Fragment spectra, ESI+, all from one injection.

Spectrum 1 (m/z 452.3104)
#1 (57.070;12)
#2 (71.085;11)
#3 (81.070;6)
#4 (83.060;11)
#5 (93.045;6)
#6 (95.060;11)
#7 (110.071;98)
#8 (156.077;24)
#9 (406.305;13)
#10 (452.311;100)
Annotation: Ion C24H42N3O5+, likely [M+H]+ of C24H41N3O5; structure open. Class: Carboxylic acids and derivatives. RT = 5.3 min.
Peak formulas, by exact mass: 452.311 = C24H42N3O5+ (precursor) | 406.305 = C23H40N3O3+ loss of CH2O2 | 156.077 = C6H10N3O2+ | 110.071 = C5H8N3+ | 95.060 = C5H7N2+ | 93.045 = C5H5N2+ | 83.060 = C4H7N2+ | 81.070 = C6H9+ | 71.085 = C5H11+ | 57.070 = C4H9+
Possible structures for C24H41N3O5 [M+H]+ (probability): 0.09 O=C(O)CCCCCCCCCCCCCCCCC(=O)NC(Cc1cnc[nH]1)C(=O)O (in silico) | 0.05 O=C(CCCCCCCC1OC1CCCCCCCCO)NC(Cc1cnc[nH]1)C(=O)O (in silico) | 0.86 something else

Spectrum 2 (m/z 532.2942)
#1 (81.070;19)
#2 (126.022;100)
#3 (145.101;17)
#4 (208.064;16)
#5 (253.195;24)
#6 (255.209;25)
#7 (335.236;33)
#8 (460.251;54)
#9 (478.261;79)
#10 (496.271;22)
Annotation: Ion C26H46NO8S+, likely [M+H]+ of C26H45NO8S; structure open. Class: Steroids and steroid derivatives. RT = 5.3 min.
Peak formulas, by exact mass: 496.271 = C26H42NO6S+ loss of 2 H2O | 478.261 = C26H40NO5S+ loss of 3 H2O | 460.251 = C26H38NO4S+ loss of H8O4 | 335.236 = C24H31O+ loss of C2H15NO7S | 253.195 = C19H25+ | 208.064 = C7H14NO4S+ | 145.101 = C11H13+ | 126.022 = C2H8NO3S+ | 81.070 = C6H9+
Possible structures for C26H45NO8S [M+H]+ (probability): 0.09 CC(CCC(=O)NCCS(=O)(=O)O)C1CCC2C3C(O)CC4C(O)C(O)CCC4(C)C3CC(O)C12C | 0.05 CC(CCC(=O)NCCS(=O)(=O)O)C1CCC2(O)C3C(O)CC4CC(O)CC(O)C4(C)C3CCC12C | 0.05 CC(CC(O)C(=O)NCCS(=O)(=O)O)C1CC(O)C2C3C(O)CC4CC(O)CCC4(C)C3CCC12C | 0.03 CC(CCC(=O)NCCS(=O)(=O)O)C1CCC2C3C(O)C(O)C4CC(O)CCC4(C)C3CC(O)C12C (in silico) | 0.78 something else

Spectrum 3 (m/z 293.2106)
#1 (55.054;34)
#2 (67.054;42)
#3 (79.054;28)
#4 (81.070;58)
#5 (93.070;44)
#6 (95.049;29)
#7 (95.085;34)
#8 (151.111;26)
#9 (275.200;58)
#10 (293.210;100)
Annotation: The ion is C18H29O3+. Class: Fatty Acyls. RT = 5.4 min.
Peak formulas, by exact mass: 293.210 = C18H29O3+ (precursor) | 275.200 = C18H27O2+ loss of H2O | 151.111 = C10H15O+ loss of C8H14O2 | 95.085 = C7H11+ loss of C11H18O3 | 95.049 = C6H7O+ loss of C12H22O2 | 93.070 = C7H9+ | 81.070 = C6H9+ | 79.054 = C6H7+ | 67.054 = C5H7+ | 55.054 = C4H7+

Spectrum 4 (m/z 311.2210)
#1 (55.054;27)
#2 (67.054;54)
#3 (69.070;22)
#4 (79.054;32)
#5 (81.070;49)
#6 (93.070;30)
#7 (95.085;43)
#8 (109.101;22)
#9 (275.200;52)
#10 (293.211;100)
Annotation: The ion is C18H31O4+. Class: Fatty Acyls. RT = 5.4 min.
Peak formulas, by exact mass: 293.211 = C18H29O3+ loss of H2O | 275.200 = C18H27O2+ loss of 2 H2O | 109.101 = C8H13+ | 95.085 = C7H11+ | 93.070 = C7H9+ | 81.070 = C6H9+ | 79.054 = C6H7+ | 69.070 = C5H9+ | 67.054 = C5H7+ | 55.054 = C4H7+

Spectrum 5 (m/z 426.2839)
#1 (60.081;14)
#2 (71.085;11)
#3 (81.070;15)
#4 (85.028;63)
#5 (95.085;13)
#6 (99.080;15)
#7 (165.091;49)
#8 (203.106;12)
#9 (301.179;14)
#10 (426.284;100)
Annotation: Fragments are those of a acylcarnitine. Mass fits CAR 16:3;O2, C23H39NO6, as [M+H]+. RT = 5.4 min.
Peak formulas, by exact mass: 426.284 = C23H40NO6+ (precursor) | 203.106 = C13H15O2+ | 165.091 = C10H13O2+ | 99.080 = C6H11O+ | 95.085 = C7H11+ | 85.028 = C4H5O2+ | 81.070 = C6H9+ | 71.085 = C5H11+ | 60.081 = C3H10N+

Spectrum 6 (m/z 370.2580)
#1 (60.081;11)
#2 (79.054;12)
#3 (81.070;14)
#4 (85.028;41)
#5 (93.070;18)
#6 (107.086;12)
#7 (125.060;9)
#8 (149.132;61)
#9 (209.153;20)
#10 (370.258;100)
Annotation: Level 3: CAR 13:2;O | C20H35NO5 | [M+H]+. The places of the oxygens and of any double bond are not determined. RT = 5.5 min.
Peak formulas, by exact mass: 370.258 = C20H36NO5+ (precursor) | 209.153 = C13H21O2+ loss of C7H15NO3 | 149.132 = C11H17+ | 125.060 = C7H9O2+ | 107.086 = C8H11+ | 93.070 = C7H9+ | 85.028 = C4H5O2+ | 81.070 = C6H9+ | 79.054 = C6H7+ | 60.081 = C3H10N+

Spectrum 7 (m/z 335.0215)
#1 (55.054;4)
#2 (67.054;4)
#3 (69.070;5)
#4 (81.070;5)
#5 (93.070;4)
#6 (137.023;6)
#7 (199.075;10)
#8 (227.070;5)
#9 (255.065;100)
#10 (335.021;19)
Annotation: Ion C15H11O7S+, likely [M+H]+ of C15H10O7S; structure open. Class: Isoflavonoids. RT = 5.5 min.
Peak formulas, by exact mass: 335.021 = C15H11O7S+ (precursor) | 255.065 = C15H11O4+ loss of SO3 | 227.070 = C14H11O3+ loss of CO4S | 199.075 = C13H11O2+ loss of C2O5S | 137.023 = C7H5O3+ loss of C8H6O4S
Possible structures for C15H10O7S [M+H]+ (probability): 0.19 [3-(4-hydroxyphenyl)-4-oxochromen-7-yl] hydrogen sulfate, O=c1c(-c2ccc(O)cc2)coc2cc(OS(=O)(=O)O)ccc12 | 0.12 Daidzein 4'-sulfate, O=c1c(-c2ccc(OS(=O)(=O)O)cc2)coc2cc(O)ccc12 | 0.69 something else

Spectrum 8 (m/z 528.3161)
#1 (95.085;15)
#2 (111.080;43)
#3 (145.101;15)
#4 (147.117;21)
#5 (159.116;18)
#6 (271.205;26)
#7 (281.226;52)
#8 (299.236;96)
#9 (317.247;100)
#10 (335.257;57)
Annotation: Ion C27H46NO9+, likely [M+NH4]+ of C27H42O9; structure open. Class: Steroids and steroid derivatives. RT = 5.5 min.
Peak formulas, by exact mass: 335.257 = C21H35O3+ loss of C6H11NO6 | 317.247 = C21H33O2+ | 299.236 = C21H31O+ | 281.226 = C21H29+ | 271.205 = C19H27O+ | 159.116 = C12H15+ | 147.117 = C11H15+ | 145.101 = C11H13+ | 111.080 = C7H11O+ | 95.085 = C7H11+

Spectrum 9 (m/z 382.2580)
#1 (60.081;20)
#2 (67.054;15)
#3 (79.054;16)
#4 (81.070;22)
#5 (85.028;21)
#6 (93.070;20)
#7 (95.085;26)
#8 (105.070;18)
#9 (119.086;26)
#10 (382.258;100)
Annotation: Level 3: CAR 14:3;O | C21H35NO5 | [M+H]+. RT = 5.5 min.
Peak formulas, by exact mass: 382.258 = C21H36NO5+ (precursor) | 119.086 = C9H11+ | 105.070 = C8H9+ | 95.085 = C7H11+ | 93.070 = C7H9+ | 85.028 = C4H5O2+ | 81.070 = C6H9+ | 79.054 = C6H7+ | 67.054 = C5H7+ | 60.081 = C3H10N+

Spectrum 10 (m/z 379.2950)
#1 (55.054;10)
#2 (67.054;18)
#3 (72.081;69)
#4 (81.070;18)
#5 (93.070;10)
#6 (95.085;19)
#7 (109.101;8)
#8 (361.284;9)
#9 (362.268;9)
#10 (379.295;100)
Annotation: The ion is C22H39N2O3+. RT = 5.5 min.
Peak formulas, by exact mass: 379.295 = C22H39N2O3+ (precursor) | 362.268 = C22H36NO3+ loss of NH3 | 361.284 = C22H37N2O2+ loss of H2O | 109.101 = C8H13+ | 95.085 = C7H11+ | 93.070 = C7H9+ | 81.070 = C6H9+ | 72.081 = C4H10N+ | 67.054 = C5H7+ | 55.054 = C4H7+

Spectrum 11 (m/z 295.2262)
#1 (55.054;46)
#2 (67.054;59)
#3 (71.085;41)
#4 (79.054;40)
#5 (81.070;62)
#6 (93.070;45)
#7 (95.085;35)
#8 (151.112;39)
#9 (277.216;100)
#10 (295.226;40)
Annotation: The ion is C18H31O3+. RT = 5.6 min.
Peak formulas, by exact mass: 295.226 = C18H31O3+ (precursor) | 277.216 = C18H29O2+ loss of H2O | 151.112 = C10H15O+ loss of C8H16O2 | 95.085 = C7H11+ | 93.070 = C7H9+ | 81.070 = C6H9+ | 79.054 = C6H7+ | 71.085 = C5H11+ | 67.054 = C5H7+ | 55.054 = C4H7+

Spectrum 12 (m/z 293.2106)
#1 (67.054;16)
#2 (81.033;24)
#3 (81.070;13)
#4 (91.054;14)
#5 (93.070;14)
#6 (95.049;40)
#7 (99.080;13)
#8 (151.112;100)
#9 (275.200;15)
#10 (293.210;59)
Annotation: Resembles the [M+H]+ spectrum of FA 18:3;O (m/z 295.2268); the precursor differs by -H2. 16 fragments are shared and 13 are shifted. Ion C18H29O3+, neutral C18H28O3. The link is tentative. RT = 5.6 min.
Peak formulas, by exact mass: 293.210 = C18H29O3+ (precursor) | 275.200 = C18H27O2+ loss of H2O | 151.112 = C10H15O+ loss of C8H14O2 | 99.080 = C6H11O+ loss of C12H18O2 | 95.049 = C6H7O+ loss of C12H22O2 | 93.070 = C7H9+ | 91.054 = C7H7+ | 81.070 = C6H9+ | 81.033 = C5H5O+ | 67.054 = C5H7+

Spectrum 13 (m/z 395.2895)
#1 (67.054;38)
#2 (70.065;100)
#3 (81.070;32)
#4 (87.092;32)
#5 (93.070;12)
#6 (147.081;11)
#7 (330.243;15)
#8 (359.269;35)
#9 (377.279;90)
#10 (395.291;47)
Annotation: The ion is C22H39N2O4+. RT = 5.6 min.
Peak formulas, by exact mass: 395.291 = C22H39N2O4+ (precursor) | 377.279 = C22H37N2O3+ loss of H2O | 359.269 = C22H35N2O2+ loss of 2 H2O | 330.243 = C21H32NO2+ loss of CH7NO2 | 147.081 = C10H11O+ | 93.070 = C7H9+ | 87.092 = C4H11N2+ | 81.070 = C6H9+ | 70.065 = C4H8N+ | 67.054 = C5H7+

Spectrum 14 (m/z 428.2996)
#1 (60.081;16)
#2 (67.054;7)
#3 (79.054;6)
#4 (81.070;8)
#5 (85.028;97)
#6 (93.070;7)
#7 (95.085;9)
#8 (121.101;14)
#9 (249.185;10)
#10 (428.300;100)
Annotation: Lipid: CAR 16:2;O2 (C23H41NO6, [M+H]+). RT = 5.6 min.
Peak formulas, by exact mass: 428.300 = C23H42NO6+ (precursor) | 249.185 = C16H25O2+ loss of C7H17NO4 | 121.101 = C9H13+ | 95.085 = C7H11+ | 93.070 = C7H9+ | 85.028 = C4H5O2+ | 81.070 = C6H9+ | 79.054 = C6H7+ | 67.054 = C5H7+ | 60.081 = C3H10N+

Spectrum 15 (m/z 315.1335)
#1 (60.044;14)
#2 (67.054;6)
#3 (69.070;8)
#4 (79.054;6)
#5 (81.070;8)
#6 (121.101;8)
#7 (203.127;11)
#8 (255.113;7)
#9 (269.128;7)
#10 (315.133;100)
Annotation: The ion is C17H19N2O4+. RT = 5.7 min.
Peak formulas, by exact mass: 315.133 = C17H19N2O4+ (precursor) | 269.128 = C16H17N2O2+ loss of CH2O2 | 255.113 = C15H15N2O2+ loss of C2H4O2 | 121.101 = C9H13+ loss of C8H6N2O4 | 81.070 = C6H9+ | 79.054 = C6H7+ | 69.070 = C5H9+ | 67.054 = C5H7+ | 60.044 = C2H6NO+

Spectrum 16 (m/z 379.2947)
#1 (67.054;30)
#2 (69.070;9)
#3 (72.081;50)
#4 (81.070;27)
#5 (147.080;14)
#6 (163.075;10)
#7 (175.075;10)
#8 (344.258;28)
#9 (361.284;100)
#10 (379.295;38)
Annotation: Ion C22H39N2O3+, likely [M+H]+ of C22H38N2O3; structure open. RT = 5.7 min.
Peak formulas, by exact mass: 379.295 = C22H39N2O3+ (precursor) | 361.284 = C22H37N2O2+ loss of H2O | 344.258 = C22H34NO2+ loss of H2O + NH3 | 175.075 = C11H11O2+ | 163.075 = C10H11O2+ | 147.080 = C10H11O+ | 81.070 = C6H9+ | 72.081 = C4H10N+ | 69.070 = C5H9+ | 67.054 = C5H7+

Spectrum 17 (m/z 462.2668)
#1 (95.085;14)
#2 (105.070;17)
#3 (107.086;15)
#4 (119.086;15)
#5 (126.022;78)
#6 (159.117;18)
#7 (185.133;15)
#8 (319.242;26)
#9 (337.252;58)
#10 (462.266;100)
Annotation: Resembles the [M+H-2H2O]+ spectrum of Taurocholic acid (CC(CCC(=O)NCCS(=O)(=O)O)C1CCC2C3C(O)CC4CC(O)CCC4(C)C3CC(O)C12C, m/z 480.2778); the precursor differs by -H2O. 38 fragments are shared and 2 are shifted. That gives C26H40NO4S+. The link is tentative. RT = 5.7 min.
Peak formulas, by exact mass: 462.266 = C26H40NO4S+ (precursor) | 337.252 = C24H33O+ loss of C2H7NO3S | 319.242 = C24H31+ loss of C2H9NO4S | 185.133 = C14H17+ | 159.117 = C12H15+ | 126.022 = C2H8NO3S+ | 119.086 = C9H11+ | 107.086 = C8H11+ | 105.070 = C8H9+ | 95.085 = C7H11+

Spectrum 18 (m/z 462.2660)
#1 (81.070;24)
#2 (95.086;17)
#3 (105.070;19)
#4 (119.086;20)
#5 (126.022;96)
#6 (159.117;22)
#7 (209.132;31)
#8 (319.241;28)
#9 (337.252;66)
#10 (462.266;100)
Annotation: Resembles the [M+H-2H2O]+ spectrum of Taurocholic acid (CC(CCC(=O)NCCS(=O)(=O)O)C1CCC2C3C(O)CC4CC(O)CCC4(C)C3CC(O)C12C, m/z 480.2778); the precursor differs by -H2O. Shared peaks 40, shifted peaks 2. Ion formula C26H40NO4S+. Treat the relationship as a lead only. RT = 5.8 min.
Peak formulas, by exact mass: 462.266 = C26H40NO4S+ (precursor) | 337.252 = C24H33O+ loss of C2H7NO3S | 319.241 = C24H31+ loss of C2H9NO4S | 209.132 = C16H17+ | 159.117 = C12H15+ | 126.022 = C2H8NO3S+ | 119.086 = C9H11+ | 105.070 = C8H9+ | 95.086 = C7H11+ | 81.070 = C6H9+

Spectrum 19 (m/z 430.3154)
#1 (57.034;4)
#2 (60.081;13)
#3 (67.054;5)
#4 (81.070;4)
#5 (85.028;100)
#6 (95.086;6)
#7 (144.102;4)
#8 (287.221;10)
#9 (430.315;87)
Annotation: [M+H]+ of CAR 16:1;O2, C23H43NO6 (rule-based lipid annotation). The places of the oxygens and of any double bond are not determined. RT = 5.8 min.
Peak formulas, by exact mass: 430.315 = C23H44NO6+ (precursor) | 287.221 = C16H31O4+ loss of C7H13NO2 | 95.086 = C7H11+ | 85.028 = C4H5O2+ | 81.070 = C6H9+ | 67.054 = C5H7+ | 60.081 = C3H10N+

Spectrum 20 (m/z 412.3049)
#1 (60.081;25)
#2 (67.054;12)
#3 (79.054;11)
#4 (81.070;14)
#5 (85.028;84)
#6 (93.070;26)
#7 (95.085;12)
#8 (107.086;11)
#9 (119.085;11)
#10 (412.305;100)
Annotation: acylcarnitine; CAR 16:2;O; C23H41NO5; [M+H]+. Only the carbons, unsaturation and extra oxygens of the chain are known. RT = 5.8 min.
Peak formulas, by exact mass: 412.305 = C23H42NO5+ (precursor) | 119.085 = C9H11+ | 107.086 = C8H11+ | 95.085 = C7H11+ | 93.070 = C7H9+ | 85.028 = C4H5O2+ | 81.070 = C6H9+ | 79.054 = C6H7+ | 67.054 = C5H7+ | 60.081 = C3H10N+

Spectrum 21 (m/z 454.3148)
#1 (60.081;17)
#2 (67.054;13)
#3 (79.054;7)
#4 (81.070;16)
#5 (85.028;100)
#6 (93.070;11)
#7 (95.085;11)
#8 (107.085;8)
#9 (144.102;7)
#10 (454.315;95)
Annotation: Lipid: CAR 18:3;O2 (C25H43NO6, [M+H]+). RT = 5.9 min.
Peak formulas, by exact mass: 454.315 = C25H44NO6+ (precursor) | 144.102 = C7H14NO2+ | 107.085 = C8H11+ | 95.085 = C7H11+ | 93.070 = C7H9+ | 85.028 = C4H5O2+ | 81.070 = C6H9+ | 79.054 = C6H7+ | 67.054 = C5H7+ | 60.081 = C3H10N+

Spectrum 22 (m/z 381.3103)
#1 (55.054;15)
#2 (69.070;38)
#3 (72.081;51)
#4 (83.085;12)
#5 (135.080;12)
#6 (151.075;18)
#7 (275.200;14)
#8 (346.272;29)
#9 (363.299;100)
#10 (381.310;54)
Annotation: Best ion formula, uncertain: C22H41N2O3+. RT = 5.9 min.
Peak formulas, by exact mass: 381.310 = C22H41N2O3+ (precursor) | 363.299 = C22H39N2O2+ loss of H2O | 151.075 = C9H11O2+ | 135.080 = C9H11O+ | 83.085 = C6H11+ | 72.081 = C4H10N+ | 69.070 = C5H9+ | 55.054 = C4H7+

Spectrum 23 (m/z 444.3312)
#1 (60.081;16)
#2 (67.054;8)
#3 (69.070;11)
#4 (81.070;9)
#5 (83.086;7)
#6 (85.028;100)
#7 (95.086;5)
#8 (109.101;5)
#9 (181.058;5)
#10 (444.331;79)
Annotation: Lipid: CAR 17:1;O2 (C24H45NO6, [M+H]+). The places of the oxygens and of any double bond are not determined. RT = 5.9 min.
Peak formulas, by exact mass: 444.331 = C24H46NO6+ (precursor) | 109.101 = C8H13+ | 95.086 = C7H11+ | 85.028 = C4H5O2+ | 83.086 = C6H11+ | 81.070 = C6H9+ | 69.070 = C5H9+ | 67.054 = C5H7+ | 60.081 = C3H10N+

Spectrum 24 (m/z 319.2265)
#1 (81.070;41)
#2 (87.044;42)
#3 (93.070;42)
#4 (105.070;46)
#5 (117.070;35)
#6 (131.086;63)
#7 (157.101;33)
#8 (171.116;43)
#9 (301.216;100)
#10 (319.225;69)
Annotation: The ion is C20H31O3+. RT = 5.9 min.
Peak formulas, by exact mass: 319.225 = C20H31O3+ (precursor) | 301.216 = C20H29O2+ loss of H2O | 171.116 = C13H15+ loss of C7H16O3 | 157.101 = C12H13+ loss of C8H18O3 | 131.086 = C10H11+ loss of C10H20O3 | 117.070 = C9H9+ | 105.070 = C8H9+ | 93.070 = C7H9+ | 87.044 = C4H7O2+ | 81.070 = C6H9+
Possible structures for C20H32O4 [M+H-H2O]+ (probability): 0.25 CCCCCC(O)C=CC1CCC(O)C1CC#CCCCC(=O)O | 0.07 CCCCCCC(O)C=CC1CCC(O)C1CC#CCCC(=O)O | 0.68 something else

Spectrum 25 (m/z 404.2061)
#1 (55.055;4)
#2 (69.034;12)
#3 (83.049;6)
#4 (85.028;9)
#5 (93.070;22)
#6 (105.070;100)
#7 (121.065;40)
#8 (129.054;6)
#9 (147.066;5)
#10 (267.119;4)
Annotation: Ion C22H30NO6+, likely [M+NH4]+ of C22H26O6; structure open. RT = 6.0 min.
Peak formulas, by exact mass: 147.066 = C6H11O4+ | 129.054 = C6H9O3+ | 121.065 = C8H9O+ | 105.070 = C8H9+ | 93.070 = C7H9+ | 85.028 = C4H5O2+ | 83.049 = C5H7O+ | 69.034 = C4H5O+
Possible structures for C22H26O6 [M+NH4]+ (probability): 0.47 Cc1ccc(C2OC3COC(c4ccc(C)cc4)OC3C(C(O)CO)O2)cc1 | 0.09 Cc1ccc(C2OCC(C(O)C(O)C3COC(c4ccc(C)cc4)O3)O2)cc1 | 0.04 Cc1ccccc1C1OC2COC(c3ccccc3C)OC2C(C(O)CO)O1 | 0.03 Cc1ccc(C2OCC(C3OC(c4ccc(C)cc4)OC3C(O)CO)O2)cc1 | 0.37 something else

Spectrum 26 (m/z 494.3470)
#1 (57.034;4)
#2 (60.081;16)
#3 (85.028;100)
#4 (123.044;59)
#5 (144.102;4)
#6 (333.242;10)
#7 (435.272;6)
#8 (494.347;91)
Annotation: Fragments are those of a acylcarnitine. Mass fits CAR 21:4;O2, C28H47NO6, as [M+H]+. Only the carbons, unsaturation and extra oxygens of the chain are known. RT = 6.0 min.
Peak formulas, by exact mass: 494.347 = C28H48NO6+ (precursor) | 435.272 = C25H39O6+ loss of C3H9N | 333.242 = C21H33O3+ loss of C7H15NO3 | 144.102 = C7H14NO2+ | 123.044 = C7H7O2+ | 85.028 = C4H5O2+ | 60.081 = C3H10N+

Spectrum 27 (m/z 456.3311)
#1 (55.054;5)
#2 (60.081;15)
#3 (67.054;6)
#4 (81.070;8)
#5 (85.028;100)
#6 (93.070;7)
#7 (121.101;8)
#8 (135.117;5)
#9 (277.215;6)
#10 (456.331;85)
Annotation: Fragments are those of a acylcarnitine. Mass fits CAR 18:2;O2, C25H45NO6, as [M+H]+. Only the carbons, unsaturation and extra oxygens of the chain are known. RT = 6.0 min.
Peak formulas, by exact mass: 456.331 = C25H46NO6+ (precursor) | 277.215 = C18H29O2+ loss of C7H17NO4 | 135.117 = C10H15+ | 121.101 = C9H13+ | 93.070 = C7H9+ | 85.028 = C4H5O2+ | 81.070 = C6H9+ | 67.054 = C5H7+ | 60.081 = C3H10N+ | 55.054 = C4H7+

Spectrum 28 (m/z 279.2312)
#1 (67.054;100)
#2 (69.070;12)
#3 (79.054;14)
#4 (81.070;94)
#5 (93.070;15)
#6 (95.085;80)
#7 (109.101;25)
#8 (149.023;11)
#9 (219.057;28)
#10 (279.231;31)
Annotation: The ion is C18H31O2+. Class: Fatty Acyls. RT = 6.1 min.
Peak formulas, by exact mass: 279.231 = C18H31O2+ (precursor) | 109.101 = C8H13+ loss of C10H18O2 | 95.085 = C7H11+ loss of C11H20O2 | 93.070 = C7H9+ loss of C11H22O2 | 81.070 = C6H9+ loss of C12H22O2 | 79.054 = C6H7+ | 69.070 = C5H9+ | 67.054 = C5H7+

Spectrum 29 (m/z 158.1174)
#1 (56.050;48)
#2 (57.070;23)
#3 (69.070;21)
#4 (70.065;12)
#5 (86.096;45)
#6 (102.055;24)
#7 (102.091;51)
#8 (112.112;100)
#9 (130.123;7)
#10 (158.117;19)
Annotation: Ion C8H16NO2+, likely [M+H]+ of C8H15NO2; structure open. RT = 6.1 min.
Peak formulas, by exact mass: 158.117 = C8H16NO2+ (precursor) | 130.123 = C7H16NO+ loss of CO | 112.112 = C7H14N+ loss of CH2O2 | 102.091 = C5H12NO+ loss of C3H4O | 102.055 = C4H8NO2+ loss of C4H8 | 86.096 = C5H12N+ loss of C3H4O2 | 70.065 = C4H8N+ loss of C4H8O2 | 69.070 = C5H9+ loss of C3H7NO2 | 57.070 = C4H9+ loss of C4H7NO2 | 56.050 = C3H6N+ loss of C5H10O2
Possible structures for C8H15NO2 [M+H]+ (probability): 0.13 2-(ethenylamino)-4-methylpentanoic acid, C=CNC(CC(C)C)C(=O)O | 0.04 2-methyl-4-(2-methylpropyl)-1,3-oxazolidin-5-one, CC(C)CC1NC(C)OC1=O | 0.83 something else

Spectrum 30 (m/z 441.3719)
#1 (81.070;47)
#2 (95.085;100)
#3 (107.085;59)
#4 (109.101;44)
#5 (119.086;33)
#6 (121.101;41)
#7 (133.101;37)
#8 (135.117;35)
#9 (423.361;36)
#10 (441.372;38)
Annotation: The ion is C30H49O2+. Class: Prenol lipids. RT = 6.1 min.
Peak formulas, by exact mass: 441.372 = C30H49O2+ (precursor) | 423.361 = C30H47O+ loss of H2O | 135.117 = C10H15+ | 133.101 = C10H13+ | 121.101 = C9H13+ | 119.086 = C9H11+ | 109.101 = C8H13+ | 107.085 = C8H11+ | 95.085 = C7H11+ | 81.070 = C6H9+

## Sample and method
Organism: Mus musculus
Acquired on: Q Exactive
This injection: material: cecum; extract: 70% methanol
Dataset: BAAT knockout mouse metabolome
